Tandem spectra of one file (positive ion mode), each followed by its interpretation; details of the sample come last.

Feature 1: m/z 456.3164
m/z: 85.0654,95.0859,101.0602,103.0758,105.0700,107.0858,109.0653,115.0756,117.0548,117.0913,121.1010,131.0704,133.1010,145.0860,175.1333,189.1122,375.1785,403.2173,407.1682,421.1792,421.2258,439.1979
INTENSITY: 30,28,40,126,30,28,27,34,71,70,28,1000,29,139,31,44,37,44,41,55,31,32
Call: Likely formula C21H42O9 ([M+NH4]+, ion C21H46NO9+). Estimated probability 0.92. Retention 7.3 min.
Assigned peaks: 189.1122 C9H17O4+; 145.0860 C7H13O3+; 131.0704 C6H11O3+; 117.0913 C6H13O2+; 117.0548 C5H9O3+; 103.0758 C5H11O2+

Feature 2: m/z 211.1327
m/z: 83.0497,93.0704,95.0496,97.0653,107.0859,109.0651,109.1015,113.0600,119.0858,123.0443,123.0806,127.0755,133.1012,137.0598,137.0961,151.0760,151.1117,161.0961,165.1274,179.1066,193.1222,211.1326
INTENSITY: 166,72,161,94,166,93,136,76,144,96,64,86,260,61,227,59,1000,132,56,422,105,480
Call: Ion formula C12H19O3+; adduct and structure open. Estimated probability 1.00. Retention 7.0 min.
Assigned peaks: 211.1326 precursor; 193.1222 C12H17O2+ loss of H2O; 179.1066 C11H15O2+ loss of CH4O; 165.1274 C11H17O+ loss of CH2O2; 161.0961 C11H13O+ loss of CH6O2; 151.1117 C10H15O+ loss of C2H4O2; 151.0760 C9H11O2+ loss of C3H8O; 137.0961 C9H13O+ loss of C3H6O2; 137.0598 C8H9O2+ loss of C4H10O; 127.0755 C7H11O2+ loss of C5H8O; 123.0806 C8H11O+ loss of C4H8O2; 123.0443 C7H7O2+ loss of C5H12O; 119.0858 C9H11+ loss of C3H8O3; 113.0600 C6H9O2+ loss of C6H10O; 109.1015 C8H13+ loss of C4H6O3; 109.0651 C7H9O+ loss of C5H10O2; 107.0859 C8H11+ loss of C4H8O3; 97.0653 C6H9O+ loss of C6H10O2; 95.0496 C6H7O+ loss of C6H12O2; 93.0704 C7H9+ loss of C5H10O3; 83.0497 C5H7O+ loss of C7H12O2

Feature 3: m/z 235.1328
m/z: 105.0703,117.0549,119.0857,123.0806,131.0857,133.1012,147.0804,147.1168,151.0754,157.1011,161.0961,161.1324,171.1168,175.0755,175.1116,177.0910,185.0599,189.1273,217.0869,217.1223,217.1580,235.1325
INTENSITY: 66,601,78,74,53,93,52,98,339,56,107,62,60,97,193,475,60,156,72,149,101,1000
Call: Ion formula C14H19O3+; adduct and structure open. Estimated probability 1.00. Retention 7.1 min.
Assigned peaks: 235.1325 precursor; 217.1223 C14H17O2+ loss of H2O; 189.1273 C13H17O+ loss of CH2O2; 177.0910 C11H13O2+ loss of C3H6O; 175.1116 C12H15O+ loss of C2H4O2; 175.0755 C11H11O2+ loss of C3H8O; 171.1168 C13H15+ loss of CH2O2 + H2O; 161.1324 C12H17+ loss of C2H2O3; 161.0961 C11H13O+ loss of C3H6O2; 157.1011 C12H13+ loss of C2H6O3; 151.0754 C9H11O2+ loss of C5H8O; 147.1168 C11H15+ loss of C3H4O3; 147.0804 C10H11O+ loss of C4H8O2; 131.0857 C10H11+ loss of C4H8O3; 123.0806 C8H11O+ loss of C6H8O2; 119.0857 C9H11+ loss of C5H8O3; 117.0549 C5H9O3+ loss of C9H10; 105.0703 C8H9+ loss of C6H10O3

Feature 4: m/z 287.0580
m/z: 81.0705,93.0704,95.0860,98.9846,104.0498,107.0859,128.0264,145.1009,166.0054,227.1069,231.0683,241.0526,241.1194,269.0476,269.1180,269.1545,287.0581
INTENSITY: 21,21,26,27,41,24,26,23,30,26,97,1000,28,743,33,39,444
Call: Formula C15H11ClN2O2, ion [M+H]+. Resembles Oxazepam (O=C1Nc2ccc(Cl)cc2C(c2ccccc2)=NC1O) but not peak for peak; possibly an isomer. Belongs to Organoheterocyclic compounds > Benzodiazepines. Retention 7.2 min.
Assigned peaks: 287.0581 precursor; 269.0476 C15H10ClN2O+ loss of H2O; 241.0526 C14H10ClN2+ loss of CH2O2; 231.0683 C13H12ClN2+ loss of C2O2; 166.0054 C8H5ClNO+ loss of C7H7NO; 128.0264 C6H7ClN+ loss of C9H5NO2; 104.0498 C7H6N+ loss of C8H6ClNO2

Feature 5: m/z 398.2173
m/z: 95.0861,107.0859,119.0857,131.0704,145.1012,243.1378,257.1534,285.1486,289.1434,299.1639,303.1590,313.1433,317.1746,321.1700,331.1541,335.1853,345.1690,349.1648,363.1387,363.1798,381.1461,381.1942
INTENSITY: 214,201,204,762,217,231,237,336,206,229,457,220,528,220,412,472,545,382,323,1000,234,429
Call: Likely formula C20H28O7 ([M+NH4]+, ion C20H32NO7+). Estimated probability 0.94. Retention 7.3 min.
Assigned peaks: 363.1798 C20H27O6+ loss of H2O + NH3; 349.1648 C19H25O6+ loss of CH7NO; 345.1690 C20H25O5+ loss of 2 H2O + NH3; 335.1853 C19H27O5+ loss of CH5NO2; 331.1541 C19H23O5+ loss of CH9NO2; 321.1700 C18H25O5+ loss of C2H7NO2; 317.1746 C19H25O4+ loss of CH7NO3; 313.1433 C19H21O4+ loss of CH11NO3; 303.1590 C18H23O4+ loss of C2H9NO3; 299.1639 C19H23O3+ loss of CH9NO4; 289.1434 C17H21O4+ loss of C3H11NO3; 285.1486 C18H21O3+ loss of C2H11NO4; 257.1534 C17H21O2+ loss of C3H11NO5; 145.1012 C11H13+; 131.0704 C6H11O3+; 119.0857 C9H11+; 107.0859 C8H11+; 95.0861 C7H11+

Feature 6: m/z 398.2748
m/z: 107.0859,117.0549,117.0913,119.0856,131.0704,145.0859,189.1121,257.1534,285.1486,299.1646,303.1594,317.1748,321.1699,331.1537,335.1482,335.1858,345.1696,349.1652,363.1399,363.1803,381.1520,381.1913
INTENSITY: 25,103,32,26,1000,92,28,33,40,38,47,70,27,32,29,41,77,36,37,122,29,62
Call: Likely formula C18H36O8 ([M+NH4]+, ion C18H40NO8+). Estimated probability 0.97. Retention 7.0 min.
Ranked candidates for C18H36O8 [M+NH4]+: 0.07 CCCCOCCOCCOCCOCCOCCOCCC(=O)OC; 0.06 CCCOCCOCCOCCOCCOCCOCCC(=O)OCC (in silico); 0.87 something else
Assigned peaks: 145.0859 C7H13O3+; 131.0704 C6H11O3+; 117.0549 C5H9O3+

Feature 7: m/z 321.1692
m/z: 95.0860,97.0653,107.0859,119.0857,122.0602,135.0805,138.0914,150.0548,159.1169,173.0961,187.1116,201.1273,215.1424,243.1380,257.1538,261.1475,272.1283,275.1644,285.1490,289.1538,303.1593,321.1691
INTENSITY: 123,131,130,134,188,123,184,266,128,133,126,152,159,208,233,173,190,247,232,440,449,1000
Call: Ion formula C18H25O5+; adduct and structure open. Estimated probability 0.98. Retention 6.9 min.
Assigned peaks: 321.1691 precursor; 303.1593 C18H23O4+ loss of H2O; 285.1490 C18H21O3+ loss of 2 H2O; 275.1644 C17H23O3+ loss of CH2O2; 257.1538 C17H21O2+ loss of CH2O2 + H2O; 243.1380 C16H19O2+ loss of C2H6O3; 215.1424 C15H19O+ loss of C3H6O4; 201.1273 C14H17O+ loss of C4H8O4; 187.1116 C13H15O+ loss of C5H10O4; 173.0961 C12H13O+ loss of C6H12O4; 159.1169 C12H15+ loss of C6H10O5; 135.0805 C9H11O+ loss of C9H14O4; 119.0857 C9H11+; 107.0859 C8H11+; 97.0653 C6H9O+; 95.0860 C7H11+

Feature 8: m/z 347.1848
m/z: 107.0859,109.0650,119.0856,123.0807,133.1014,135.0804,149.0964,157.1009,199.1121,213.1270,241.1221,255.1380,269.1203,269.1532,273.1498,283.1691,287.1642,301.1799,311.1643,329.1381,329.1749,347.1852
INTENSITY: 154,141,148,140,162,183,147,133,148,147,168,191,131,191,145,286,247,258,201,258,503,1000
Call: Ion formula C20H27O5+; adduct and structure open. Estimated probability 1.00. Retention 7.0 min.
Assigned peaks: 347.1852 precursor; 329.1749 C20H25O4+ loss of H2O; 311.1643 C20H23O3+ loss of 2 H2O; 301.1799 C19H25O3+ loss of CH2O2; 287.1642 C18H23O3+ loss of C2H4O2; 283.1691 C19H23O2+ loss of CH2O2 + H2O; 273.1498 C17H21O3+ loss of C3H6O2; 269.1532 C18H21O2+ loss of C2H6O3; 255.1380 C17H19O2+ loss of C3H8O3; 241.1221 C16H17O2+ loss of C4H10O3; 213.1270 C15H17O+ loss of C5H10O4; 199.1121 C14H15O+ loss of C6H12O4; 157.1009 C12H13+ loss of C8H14O5; 149.0964 C10H13O+ loss of C10H14O4; 135.0804 C9H11O+; 123.0807 C8H11O+; 119.0856 C9H11+; 109.0650 C7H9O+; 107.0859 C8H11+

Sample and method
Source given for the study: environmental samples
Instrument: Q Exactive
Preparation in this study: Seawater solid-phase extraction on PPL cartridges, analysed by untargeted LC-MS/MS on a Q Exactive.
Extract: PPL solid-phase extraction
Material: coastal sea water DOM
Dataset: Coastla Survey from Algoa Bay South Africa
